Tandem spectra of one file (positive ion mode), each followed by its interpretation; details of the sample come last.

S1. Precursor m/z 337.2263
strong (>30%): 188.141 [C13H18N+ from *C1CCN(CCc2ccccc2)CC1] 105.068 [C8H9+ from *CCc1ccccc1]
medium (5-30%): 337.223 [C22H29N2O+ precursor] 189.145 132.080 [C9H10N+]
weak (<5%): 134.094 [C9H12N+] 150.090 [C9H12NO+ from *N(C(=O)CC)c1ccccc1] 146.094 248.092
Identity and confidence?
C22H28N2O, [M+H]+, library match (level 2). SMILES C(CN1CCC(N(C(=O)CC)c2ccccc2)CC1)c1ccccc1. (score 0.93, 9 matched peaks). tR 238 s.

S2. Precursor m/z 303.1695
strong (>30%): 243.147 [C15H19N2O+ (C2H4O2 lost)]
medium (5-30%): 123.042 [C7H7O2+] 303.170 [C17H23N2O3+ precursor] 112.073 [C6H10NO+] 244.150 215.116 [C13H15N2O+ (C4H8O2 lost)] 228.122 229.131 [C14H17N2O+ (C3H6O2 lost)] 230.140 148.074 [C9H10NO+] 164.104 138.090 [C8H12NO+] 166.083 [C9H12NO2+] 124.074 [C7H10NO+] 215.152 [C14H19N2+ (C3H4O3 lost)] 179.128 214.107 180.100 [C10H14NO2+] 134.095 [C9H12N+]
weak (<5%): 231.147 [C14H19N2O+ (C3H4O2 lost)] 226.120 [C15H16NO+ (C2H7NO2 lost)] 213.099
What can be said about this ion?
Tentative composition C17H23N2O3+. tR 286 s.

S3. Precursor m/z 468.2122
strong (>30%): 468.213 [C25H30N3O6+ precursor] 408.192 [C23H26N3O4+ (C2H4O2 lost)] 287.137 [C16H19N2O3+]
medium (5-30%): 343.127 409.195 299.139 288.141 [C13H22NO6+] 271.104 [C15H15N2O3+] 331.124 [C17H19N2O5+] 390.178 [C23H24N3O3+ (C2H6O3 lost)] 395.181 [C24H27O5+ (CH3N3O lost)] 450.200 [C25H28N3O5+ (H2O lost)] 168.100 [C9H14NO2+] 227.119 272.111 [C12H18NO6+] 332.130 466.200 335.166 349.182 344.134 313.116 391.167
What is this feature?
Ion C25H30N3O6+, likely [M+H]+ of C25H29N3O6; structure open. tR 280 s.
Ranked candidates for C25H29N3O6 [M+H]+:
- CCC1=C(C)C(=Cc2[nH]c(C=C3NC(=O)C(C)=C3CCC(=O)O)c(CCC(=O)O)c2C)NC1=O (in silico), p=10%
- CCC1=C(C)C(=O)NC1=Cc1[nH]c(C=C2NC(=O)C(C)=C2CCC(=O)O)c(CCC(=O)O)c1C (in silico), p=3%
- not listed, p=87%

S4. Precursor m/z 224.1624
strong (>30%): 154.121 [C9H16NO+ (C4H6O lost)] 224.162 [C13H22NO2+ precursor] 206.153 [C13H20NO+ (H2O lost)]
medium (5-30%): 95.083 [C7H11+] 137.094 [C9H13O+ (C4H9NO lost)] 178.153 152.106 [C9H14NO+ (C4H8O lost)] 207.152
weak (<5%): 109.100 [C8H13+] 179.161 140.956
Best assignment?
Ion C13H22NO2+, likely [M+H]+ of C13H21NO2; structure open. tR 266 s.

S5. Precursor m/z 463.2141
strong (>30%): 252.136 [C17H18NO+ from *CCC(C(=O)NC)(c1ccccc1)c1ccccc1]
medium (5-30%): 253.140 196.110
weak (<5%): 463.214 [C28H32ClN2O2+ precursor]
Best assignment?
[M+H]+ of C28H31ClN2O2: desmethyl loperamide, CNC(=O)C(CCN1CCC(O)(c2ccc(Cl)cc2)CC1)(c1ccccc1)c1ccccc1. tR 285 s.
Ranked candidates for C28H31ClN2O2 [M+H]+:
- desmethyl loperamide, CNC(=O)C(CCN1CCC(O)(c2ccc(Cl)cc2)CC1)(c1ccccc1)c1ccccc1, p=99%
- not listed, p=1%

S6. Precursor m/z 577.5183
strong (>30%): 247.240 [C18H31+] 265.249 [C18H33O+] 574.488 135.114 [C10H15+] 297.276 [C19H37O2+] 149.129 575.488
medium (5-30%): 266.255 139.108 121.099 [C9H13+] 163.146 [C12H19+] 111.113 263.234 [C18H31O+] 153.124 151.145 [C11H19+] 107.083 [C8H11+] 248.244 177.160 245.221 167.140 [C11H19O+] 125.094 [C8H13O+] 95.082
Best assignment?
Composition C37H69O4+; not identified further. tR 705 s.

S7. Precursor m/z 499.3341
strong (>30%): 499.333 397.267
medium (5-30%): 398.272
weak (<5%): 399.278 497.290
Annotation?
Ion C29H48NaO5+, likely [M+Na]+ of C29H48O5; structure open. tR 459 s.

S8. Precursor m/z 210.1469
strong (>30%): 210.147 [C12H20NO2+ precursor]
medium (5-30%): 192.136 [C12H18NO+ (H2O lost)] 95.084 [C7H11+] 109.099 [C8H13+] 137.094 [C9H13O+ (C3H7NO lost)] 168.136 [C10H18NO+ (C2H2O lost)] 119.083 [C9H11+ (C3H9NO2 lost)]
weak (<5%): 167.128 91.052 [C7H7+] 154.121 [C9H16NO+ (C3H4O lost)] 193.137 81.068 [C6H9+] 93.066 164.141 [C11H18N+ (CH2O2 lost)] 166.124 138.096 67.053 [C5H7+] 122.095 [C8H12N+ (C4H8O2 lost)] 74.056 155.121 107.083 182.149
Annotation?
Ion C12H20NO2+, likely [M+H]+ of C12H19NO2; structure open. tR 238 s.
Ranked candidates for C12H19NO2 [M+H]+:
- 2-(2-oxopropyl)-2-azaspiro[4.5]decan-3-one, CC(=O)CN1CC2(CCCCC2)CC1=O, p=43%
- not listed, p=57%

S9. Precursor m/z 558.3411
strong (>30%): 504.308 [C29H46NO4S+ (3 H2O lost)] 505.311 379.294 [C27H39O+]
medium (5-30%): 126.018 [C5H4NO3+] 159.113 253.191 [C19H25+] 145.098 [C11H13+] 380.299 255.207 [C19H27+] 241.192 [C18H25+] 213.160 [C16H21+] 227.174 506.310 250.108 502.291 201.160 199.144 161.129
weak (<5%): 185.128 281.221 [C21H29+] 254.195 269.185 [C19H25O+]
Best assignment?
Ion C29H52NO7S+, likely [M+H]+ of C29H51NO7S; structure open. Likely class: Steroids and steroid derivatives. tR 300 s.
Ranked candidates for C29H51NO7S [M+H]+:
- CC(CCCC(C)C1CCC2C3C(O)CC4CC(O)CCC4(C)C3CC(O)C12C)C(=O)NCCS(=O)(=O)O, p=44%
- not listed, p=56%

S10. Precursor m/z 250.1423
strong (>30%): 250.142 [C14H20NO3+ precursor]
medium (5-30%): 222.148 [C13H20NO2+ (CO lost)] 180.137 [C11H18NO+ (C3H2O2 lost)] 232.132 [C14H18NO2+ (H2O lost)] 204.138 [C13H18NO+ (CH2O2 lost)] 114.051 137.094 [C9H13O+] 119.083 [C9H11+] 109.100 [C8H13+]
weak (<5%): 154.120 [C9H16NO+ (C5H4O2 lost)] 97.025 91.053 [C7H7+] 223.150 190.123 [C12H16NO+ (C2H4O2 lost)] 194.152 [C12H20NO+ (C2O2 lost)] 95.082 96.086 107.085 [C8H11+] 233.134 93.066 205.137 94.063 [C6H8N+]
Identity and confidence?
Composition C14H20NO3+; not identified further. tR 243 s.

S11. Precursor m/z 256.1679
strong (>30%): 167.083 [C13H11+ (C4H11NO lost)]
medium (5-30%): 165.068 152.060 168.087 166.075
Best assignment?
Composition C17H22NO+; not identified further. tR 239 s.

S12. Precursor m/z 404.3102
strong (>30%): 120.078 166.082
medium (5-30%): 121.061 121.080 103.051 131.046 [C9H7O+]
Identity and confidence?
Composition C25H42NO3+; not identified further. tR 488 s.

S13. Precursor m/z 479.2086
strong (>30%): 238.121 268.131 [C17H18NO2+]
medium (5-30%): 239.124 211.109 269.134 449.198 [C27H30ClN2O2+ (CH2O lost)] 479.210 [C28H32ClN2O3+ precursor] 224.082 [C12H15ClNO+] 210.090 182.095 432.173 [C27H27ClNO2+ (CH5NO lost)]
weak (<5%): 180.100 [C10H14NO2+] 451.197 167.083 250.121 450.200 359.157
Best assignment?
Ion C28H32ClN2O3+, likely [M+H]+ of C28H31ClN2O3; structure open. Likely class: Benzene and substituted derivatives. tR 261 s.

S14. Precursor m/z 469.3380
strong (>30%): 188.067 [C11H10NO2+]
medium (5-30%): 159.088 146.057 189.070 205.091 144.078 [C10H10N+] 132.077
weak (<5%): 170.057 [C11H8NO+] 160.091
Best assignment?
Composition C29H45N2O3+; not identified further. tR 482 s.

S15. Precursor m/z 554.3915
strong (>30%): 229.152 [C11H21N2O3+] 199.179 [C11H23N2O+] 227.174 [C12H23N2O2+]
medium (5-30%): 230.157 86.094 [C5H12N+] 200.183 328.220 70.064 [C4H8N+] 228.177
weak (<5%): 197.128 183.146
Identity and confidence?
Ion C28H52N5O6+, likely [M+H]+ of C28H51N5O6; structure open. Likely class: Polypeptides. tR 229 s.

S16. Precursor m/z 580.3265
strong (>30%): 148.001 526.290 544.302 527.295
medium (5-30%): 562.313 [C29H49NNaO6S+ (H2O lost)] 545.305 89.057 133.083 580.322 [C29H51NNaO7S+ precursor] 124.078 102.066 400.294 177.111 563.316 528.297 401.277 80.052 546.299 146.093 [C8H13NNa+]
weak (<5%): 166.087 221.136 525.273
Identity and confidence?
Ion C29H51NNaO7S+, likely [M+Na]+ of C29H51NO7S; structure open. tR 299 s.
Ranked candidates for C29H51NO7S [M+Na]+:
- CC(CCCC(C)C1CCC2C3C(O)CC4CC(O)CCC4(C)C3CC(O)C12C)C(=O)NCCS(=O)(=O)O, p=30%
- not listed, p=70%

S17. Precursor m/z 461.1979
strong (>30%): 224.083 [C12H15ClNO+] 432.170 [C27H27ClNO2+ (CH3N lost)]
medium (5-30%): 226.079 206.072 [C12H13ClN+] 225.085 444.313 433.175 434.170 207.075 168.097 222.100 [C13H17ClN+]
weak (<5%): 167.086 [C13H11+] 208.066 345.184 [C24H25O2+] 70.060 126.092 [C7H12NO+] 252.136 180.100 154.119 250.118 166.086 172.132
Identity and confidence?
Composition C28H30ClN2O2+; not identified further. Another ion of the same compound would help confirm this. tR 259 s.

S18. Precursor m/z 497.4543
strong (>30%): 247.240 [C18H31+] 265.249 [C18H33O+] 135.114 [C10H15+] 163.145 [C12H19+] 121.099 [C9H13+]
medium (5-30%): 297.274 [C19H37O2+] 149.131 [C11H17+] 95.083 [C7H11+] 201.183 [C12H25O2+] 109.100 [C8H13+] 266.254 248.242 177.163 [C13H21+] 123.116 [C9H15+] 139.108 111.114 97.097 125.093 219.206 153.123 81.068 [C6H9+] 165.161 [C12H21+]
Best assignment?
Composition C31H61O4+; not identified further. tR 664 s.

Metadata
Organism: Homo sapiens
Acquired on: maXis
Preparation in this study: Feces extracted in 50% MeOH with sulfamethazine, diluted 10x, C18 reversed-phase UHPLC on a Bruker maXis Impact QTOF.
Treatment: no buffer
Material: feces
Method: C18 RP-UHPLC, Bruker maXis Impact
Clinical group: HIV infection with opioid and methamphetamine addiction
Extract: 50% methanol
Data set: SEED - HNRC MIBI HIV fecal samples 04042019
